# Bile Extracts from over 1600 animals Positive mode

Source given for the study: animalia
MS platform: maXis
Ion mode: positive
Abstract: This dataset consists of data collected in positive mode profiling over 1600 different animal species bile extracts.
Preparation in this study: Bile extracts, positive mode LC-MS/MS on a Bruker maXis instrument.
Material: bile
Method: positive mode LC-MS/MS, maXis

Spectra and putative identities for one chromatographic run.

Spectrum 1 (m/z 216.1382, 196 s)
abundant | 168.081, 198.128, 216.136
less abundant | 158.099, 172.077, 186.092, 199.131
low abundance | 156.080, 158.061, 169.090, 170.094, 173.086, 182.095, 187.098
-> C14H18NO+; most likely C14H17NO as [M+H]+. No structure assigned.
Fragment ions: 216.136 C14H18NO+ (precursor); 198.128 C14H16N+ (loss of H2O); 186.092 C12H12NO+ (loss of C2H6); 182.095 C13H12N+ (loss of CH6O); 172.077 C11H10NO+ (loss of C3H8); 168.081 C12H10N+ (loss of C2H8O); 158.061 C10H8NO+ (loss of C4H10); 156.080 C11H10N+ (loss of C3H8O)

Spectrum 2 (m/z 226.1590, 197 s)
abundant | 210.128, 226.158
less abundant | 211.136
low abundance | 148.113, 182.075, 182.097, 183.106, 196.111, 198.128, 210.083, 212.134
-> Composition C16H20N+; not identified further.
Fragment ions: 226.158 C16H20N+ (precursor); 210.128 C15H16N+ (loss of CH4); 198.128 C14H16N+ (loss of C2H4); 196.111 C14H14N+ (loss of C2H6); 182.097 C13H12N+ (loss of C3H8)

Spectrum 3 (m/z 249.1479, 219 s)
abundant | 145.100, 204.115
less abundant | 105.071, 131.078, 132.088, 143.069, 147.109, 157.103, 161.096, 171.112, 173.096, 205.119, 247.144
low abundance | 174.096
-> Composition C15H21O3+; not identified further.
Fragment ions: 173.096 C12H13O+ (loss of C3H8O2); 161.096 C11H13O+ (loss of C4H8O2); 145.100 C11H13+ (loss of C4H8O3); 143.069 C7H11O3+ (loss of C8H10); 105.071 C8H9+ (loss of C7H12O3)
Structure candidates for C15H20O3 [M+H]+, most likely first: CC1=C2C(=CC(C)(C)C2O)C(=O)C(C)(O)C12CC2, p=0.22; C=C1C(=O)OC2CC(C)C(CCC(C)=O)=CCC12, p=0.06; other, p=0.72

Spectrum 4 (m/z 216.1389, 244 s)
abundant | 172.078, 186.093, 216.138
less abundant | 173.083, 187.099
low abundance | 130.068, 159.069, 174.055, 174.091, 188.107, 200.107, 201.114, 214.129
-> C14H18NO+; most likely C14H17NO as [M+H]+. No structure assigned. Class: Quinolines and derivatives.
Fragment ions: 216.138 C14H18NO+ (precursor); 200.107 C13H14NO+ (loss of CH4); 188.107 C12H14NO+ (loss of C2H4); 186.093 C12H12NO+ (loss of C2H6); 174.091 C11H12NO+ (loss of C3H6)

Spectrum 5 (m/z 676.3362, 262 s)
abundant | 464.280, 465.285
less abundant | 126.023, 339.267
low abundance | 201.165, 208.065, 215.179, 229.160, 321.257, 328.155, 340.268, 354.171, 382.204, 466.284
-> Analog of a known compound (CC(CCC(=O)O)C1CCC2C3CCC4CC(OC5OC(C(=O)O)C(O)C(O)C5O)CCC4(C)C3CC(O)C12C); mass difference +107.0041, +C2H5NO2S. Likely C32H53NO12S, observed as [M+H]+. Suggests taurine added as an amide. The formula is firmer than the structure.
Fragment ions: 339.267 C24H35O+; 321.257 C24H33+; 215.179 C16H23+

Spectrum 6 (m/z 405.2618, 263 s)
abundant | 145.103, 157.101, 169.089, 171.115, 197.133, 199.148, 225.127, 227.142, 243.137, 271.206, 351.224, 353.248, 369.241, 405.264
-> Composition C24H37O5+; not identified further.
Fragment ions: 405.264 C24H37O5+ (precursor); 369.241 C24H33O3+ (loss of 2 H2O); 271.206 C19H27O+ (loss of C5H10O4); 243.137 C16H19O2+ (loss of C8H18O3); 227.142 C16H19O+ (loss of C8H18O4); 199.148 C15H19+; 197.133 C15H17+; 171.115 C13H15+; 157.101 C12H13+

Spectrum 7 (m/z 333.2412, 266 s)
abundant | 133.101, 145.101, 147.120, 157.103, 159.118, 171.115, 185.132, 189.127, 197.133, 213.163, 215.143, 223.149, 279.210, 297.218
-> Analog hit: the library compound | CC(CCC(=O)O)C1CCC2C3C(=O)CC4CC(=O)CCC4(C)C3CCC12C | [M+H]+ | delta -56.0262 | -C3H4O. Likely C21H32O3, observed as [M+H]+. The scaffold is a hypothesis.
Fragment ions: 297.218 C21H29O+ (loss of 2 H2O); 279.210 C21H27+ (loss of 3 H2O); 215.143 C15H19O+ (loss of C6H14O2); 213.163 C16H21+ (loss of C5H12O3); 189.127 C13H17O+ (loss of C8H16O2); 185.132 C14H17+ (loss of C7H16O3); 171.115 C13H15+ (loss of C8H18O3); 159.118 C12H15+ (loss of C9H18O3); 145.101 C11H13+ (loss of C10H20O3); 133.101 C10H13+

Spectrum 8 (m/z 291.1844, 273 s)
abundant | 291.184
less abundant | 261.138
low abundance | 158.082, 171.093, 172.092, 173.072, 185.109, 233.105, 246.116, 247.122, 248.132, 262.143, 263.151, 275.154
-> Best ion formula, uncertain: C20H23N2+.
Fragment ions: 291.184 C20H23N2+ (precursor); 275.154 C19H19N2+ (loss of CH4); 261.138 C18H17N2+ (loss of C2H6); 247.122 C17H15N2+ (loss of C3H8); 233.105 C16H13N2+ (loss of C4H10); 171.093 C11H11N2+ (loss of C9H12)

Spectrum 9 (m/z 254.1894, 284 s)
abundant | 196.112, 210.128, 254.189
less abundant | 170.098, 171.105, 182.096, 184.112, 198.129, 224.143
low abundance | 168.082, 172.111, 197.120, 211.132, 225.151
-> Best ion formula, uncertain: C18H24N+.
Fragment ions: 254.189 C18H24N+ (precursor); 224.143 C16H18N+ (loss of C2H6); 210.128 C15H16N+ (loss of C3H8); 198.129 C14H16N+ (loss of C4H8); 196.112 C14H14N+ (loss of C4H10); 184.112 C13H14N+ (loss of C5H10); 182.096 C13H12N+ (loss of C5H12); 172.111 C12H14N+ (loss of C6H10); 168.082 C12H10N+ (loss of C6H14)

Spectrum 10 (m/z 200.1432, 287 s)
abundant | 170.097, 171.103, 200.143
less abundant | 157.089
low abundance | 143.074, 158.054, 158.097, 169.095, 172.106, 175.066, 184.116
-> C14H18N+; most likely C14H17N as [M+H]+. No structure assigned.
Fragment ions: 200.143 C14H18N+ (precursor); 170.097 C12H12N+ (loss of C2H6); 158.097 C11H12N+ (loss of C3H6)

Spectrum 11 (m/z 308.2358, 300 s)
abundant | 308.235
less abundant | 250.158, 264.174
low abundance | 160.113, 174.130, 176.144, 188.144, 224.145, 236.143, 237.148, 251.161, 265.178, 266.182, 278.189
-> Composition C22H30N+; not identified further.
Fragment ions: 308.235 C22H30N+ (precursor); 278.189 C20H24N+ (loss of C2H6); 264.174 C19H22N+ (loss of C3H8); 250.158 C18H20N+ (loss of C4H10); 236.143 C17H18N+ (loss of C5H12); 224.145 C16H18N+ (loss of C6H12); 188.144 C13H18N+ (loss of C9H12); 176.144 C12H18N+ (loss of C10H12); 160.113 C11H14N+ (loss of C11H16)

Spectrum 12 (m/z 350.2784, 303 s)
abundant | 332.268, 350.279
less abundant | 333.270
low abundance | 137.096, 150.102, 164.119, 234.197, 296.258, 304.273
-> C20H36N3O2+; most likely C20H35N3O2 as [M+H]+. No structure assigned.
Fragment ions: 350.279 C20H36N3O2+ (precursor); 332.268 C20H34N3O+ (loss of H2O); 304.273 C19H34N3+ (loss of CH2O2); 296.258 C18H34NO2+ (loss of C2H2N2); 234.197 C14H24N3+ (loss of C6H12O2); 164.119 C9H14N3+ (loss of C11H22O2)

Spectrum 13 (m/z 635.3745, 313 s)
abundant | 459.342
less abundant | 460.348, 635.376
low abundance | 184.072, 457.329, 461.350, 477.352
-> C33H56NaO10+; most likely C33H56O10 as [M+Na]+. No structure assigned. Class: Steroids and steroid derivatives.
Fragment ions: 635.376 C33H56NaO10+ (precursor); 477.352 C27H50NaO5+ (loss of C6H6O5); 459.342 C27H48NaO4+ (loss of C6H8O6)
Structure candidates for C33H56O10 [M+Na]+, most likely first: cholestane-3,7,12,25-tetrol-3-glucuronide, CC(CCCC(C)(C)O)C1CCC2C3C(O)CC4CC(OC5OC(C(=O)O)C(O)C(O)C5O)CCC4(C)C3CC(O)C12C, p=0.18; CC(C)CC(CC(C)C1CCC2C3C(O)CC4CC(O)CCC4(C)C3CC(O)C12C)OC1OC(C(=O)O)C(O)C(O)C1O, p=0.03; other, p=0.79

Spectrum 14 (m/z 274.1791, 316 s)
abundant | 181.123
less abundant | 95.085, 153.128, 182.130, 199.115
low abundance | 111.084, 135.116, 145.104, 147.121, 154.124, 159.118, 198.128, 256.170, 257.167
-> Composition C17H24NO2+; not identified further.
Fragment ions: 256.170 C17H22NO+ (loss of H2O); 198.128 C14H16N+ (loss of C3H8O2); 181.123 C11H17O2+ (loss of C6H7N); 159.118 C12H15+ (loss of C5H9NO2); 153.128 C10H17O+ (loss of C7H7NO); 135.116 C10H15+ (loss of C7H9NO2); 95.085 C7H11+ (loss of C10H13NO2)

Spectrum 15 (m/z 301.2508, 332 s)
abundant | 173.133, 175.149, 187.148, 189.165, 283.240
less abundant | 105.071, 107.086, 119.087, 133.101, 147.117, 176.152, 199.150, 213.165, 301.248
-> Composition C21H33O+; not identified further. Class: Steroids and steroid derivatives.
Fragment ions: 283.240 C21H31+ (loss of H2O); 213.165 C16H21+ (loss of C5H12O); 199.150 C15H19+ (loss of C6H14O); 189.165 C14H21+ (loss of C7H12O); 187.148 C14H19+ (loss of C7H14O); 175.149 C13H19+ (loss of C8H14O); 173.133 C13H17+ (loss of C8H16O); 147.117 C11H15+ (loss of C10H18O); 133.101 C10H13+ (loss of C11H20O); 107.086 C8H11+ (loss of C13H22O); 105.071 C8H9+ (loss of C13H24O)

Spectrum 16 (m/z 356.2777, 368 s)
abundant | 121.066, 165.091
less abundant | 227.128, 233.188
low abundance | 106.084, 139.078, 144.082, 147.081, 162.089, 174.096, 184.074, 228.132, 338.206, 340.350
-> C20H38NO4+; most likely C20H34O4 as [M+NH4]+. No structure assigned.
Fragment ions: 227.128 C12H19O4+ (loss of C8H19N); 165.091 C10H13O2+ (loss of C10H25NO2); 147.081 C10H11O+; 121.066 C8H9O+
Structure candidates for C20H34O4 [M+NH4]+, most likely first: CC(C)(C)CC(C)(C)c1ccc(OCCOCCOCCO)cc1, p=0.50; other, p=0.50

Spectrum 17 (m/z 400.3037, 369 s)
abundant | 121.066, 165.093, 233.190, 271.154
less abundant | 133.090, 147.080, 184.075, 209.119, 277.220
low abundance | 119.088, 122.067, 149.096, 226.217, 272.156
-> C22H42NO5+; most likely C22H38O5 as [M+NH4]+. No structure assigned.
Fragment ions: 271.154 C14H23O5+ (loss of C8H19N); 226.217 C14H28NO+ (loss of C8H14O4); 209.119 C12H17O3+ (loss of C10H25NO2); 149.096 C10H13O+; 147.080 C10H11O+; 121.066 C8H9O+
Structure candidates for C22H38O5 [M+NH4]+, most likely first: Triton X-45(n=4), CC(C)(C)CC(C)(C)c1ccc(OCCOCCOCCOCCO)cc1, p=0.41; other, p=0.59

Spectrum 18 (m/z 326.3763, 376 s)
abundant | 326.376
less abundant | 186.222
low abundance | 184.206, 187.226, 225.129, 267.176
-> [M]+ of C22H48N: Didecyl-dimethylammonium, CCCCCCCCCC[N+](C)(C)CCCCCCCCCC, or an isomer much like it. Class: Organonitrogen compounds.
Fragment ions: 326.376 C22H48N+ (precursor); 186.222 C12H28N+ (loss of C10H20); 184.206 C12H26N+ (loss of C10H22)
Structure candidates for C22H48N [M]+, most likely first: Didecyl-dimethylammonium, CCCCCCCCCC[N+](C)(C)CCCCCCCCCC, p=0.96; other, p=0.04

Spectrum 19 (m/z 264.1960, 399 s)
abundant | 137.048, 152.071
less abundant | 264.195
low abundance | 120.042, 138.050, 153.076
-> C16H26NO2+; most likely C16H25NO2 as [M+H]+. No structure assigned. Class: Benzene and substituted derivatives.
Fragment ions: 264.195 C16H26NO2+ (precursor); 152.071 C8H10NO2+ (loss of C8H16)
Structure candidates for C16H25NO2 [M+H]+, most likely first: 2-ethylhexyl 4-(methylamino)benzoate, CCCCC(CC)COC(=O)c1ccc(NC)cc1, p=0.30; octan-2-yl 4-(methylamino)benzoate, CCCCCCC(C)OC(=O)c1ccc(NC)cc1, p=0.08; other, p=0.62

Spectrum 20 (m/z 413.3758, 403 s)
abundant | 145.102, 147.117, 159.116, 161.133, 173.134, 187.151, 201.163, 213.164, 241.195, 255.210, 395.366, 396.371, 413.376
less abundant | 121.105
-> Composition C29H49O+; not identified further. Class: Steroids and steroid derivatives.
Fragment ions: 413.376 C29H49O+ (precursor); 395.366 C29H47+ (loss of H2O); 255.210 C19H27+ (loss of C10H22O); 241.195 C18H25+ (loss of C11H24O); 213.164 C16H21+; 201.163 C15H21+; 173.134 C13H17+; 161.133 C12H17+; 159.116 C12H15+; 147.117 C11H15+; 145.102 C11H13+

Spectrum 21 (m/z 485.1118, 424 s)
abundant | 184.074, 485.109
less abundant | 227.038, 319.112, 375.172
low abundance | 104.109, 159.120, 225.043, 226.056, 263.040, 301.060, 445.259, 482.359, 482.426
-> Not annotated.

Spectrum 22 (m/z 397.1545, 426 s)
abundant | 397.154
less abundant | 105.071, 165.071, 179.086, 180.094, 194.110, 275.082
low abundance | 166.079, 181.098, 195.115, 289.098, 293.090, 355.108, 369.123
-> C23H26O4P+; most likely C23H25O4P as [M+H]+. No structure assigned.
Fragment ions: 397.154 C23H26O4P+ (precursor); 369.123 C21H22O4P+ (loss of C2H4); 355.108 C20H20O4P+ (loss of C3H6); 275.082 C15H16O3P+ (loss of C8H10O); 179.086 C14H11+; 165.071 C13H9+

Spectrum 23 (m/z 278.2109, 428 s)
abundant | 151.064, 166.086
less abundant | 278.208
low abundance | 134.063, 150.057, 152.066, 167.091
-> Neutral formula C17H27NO2 ([M+H]+); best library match 2-Ethylhexyl 4-(dimethylamino)benzoate, SMILES CCCCC(CC)COC(=O)c1ccc(N(C)C)cc1. Could also be Terbucarb (CNC(=O)Oc1c(C(C)(C)C)cc(C)cc1C(C)(C)C). Class: Benzenoids > Benzene and substituted derivatives.
Fragment ions: 166.086 C9H12NO2+ (loss of C8H16)

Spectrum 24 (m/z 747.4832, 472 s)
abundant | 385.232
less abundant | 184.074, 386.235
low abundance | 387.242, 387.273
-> Composition C44H68NaO8+; not identified further. Class: Benzene and substituted derivatives.
Fragment ions: 385.232 C22H34NaO4+

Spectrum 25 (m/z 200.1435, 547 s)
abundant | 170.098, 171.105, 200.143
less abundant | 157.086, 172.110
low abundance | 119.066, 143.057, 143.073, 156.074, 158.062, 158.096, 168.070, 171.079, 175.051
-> C14H18N+; most likely C14H17N as [M+H]+. No structure assigned.
Fragment ions: 200.143 C14H18N+ (precursor); 170.098 C12H12N+ (loss of C2H6); 158.096 C11H12N+ (loss of C3H6)
